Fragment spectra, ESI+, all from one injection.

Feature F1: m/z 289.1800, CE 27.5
top [above 70% of base peak]: 271.1695 [C18H23O2+ (loss of H2O)]
high [30-70%]: 55.0552 [C4H7+], 117.0703 [C9H9+], 145.0650 [C10H9O+]
mid [10-30%]: 67.0551 [C5H7+], 79.0550 [C6H7+], 81.0706 [C6H9+], 97.1018 [C7H13+], 107.0860 [C8H11+], 125.0964 [C8H13O+]
Call: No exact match. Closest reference: FA 18:2;O3 ([M+H-2H2O]+ 293.2111), shifted by -4.0313 (-H4). 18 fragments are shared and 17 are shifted. That gives C18H25O3+. The formula is firmer than the structure.

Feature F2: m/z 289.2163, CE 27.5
top [above 70% of base peak]: 175.1485 [C13H19+], 289.2165 [C19H29O2+ (precursor)]
high [30-70%]: 69.0708 [C5H9+], 81.0706 [C6H9+], 95.0861 [C7H11+], 119.0860 [C9H11+], 133.1012 [C10H13+], 145.1011 [C11H13+], 159.1173 [C12H15+], 161.1327 [C12H17+]
Call: Composition C19H29O2+; not identified further.
Structure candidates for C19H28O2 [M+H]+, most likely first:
  CC(C=CC1=C(C)CCCC1(C)C)=CC=CC(C)C(=O)O, p=9%
  CC(C=O)=CC=CC1C(C)C=CC2CC(C)C(O)C(C)C21, p=3%
  not listed, p=88%

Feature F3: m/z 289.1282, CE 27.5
top [above 70% of base peak]: 81.0706 [C6H9+], 239.0914 [C12H15O5+ (loss of CH6O2)]
high [30-70%]: 101.0238 [C4H5O3+], 123.0806 [C8H11O+], 127.0391 [C6H7O3+], 139.0753 [C8H11O2+], 151.0753 [C9H11O2+], 169.0862 [C9H13O3+], 179.0702 [C10H11O3+], 211.0967 [C11H15O4+ (loss of C2H6O3)]
Call: Ion C13H21O7+, likely [M+H]+ of C13H20O7; structure open.

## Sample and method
Organism listed for the study: Pleuropterus multiflorus
MS platform: Q Exactive
Data set: Reference metabolome of Pleuropterus multiflorus, several tissues, redundant spectra removed
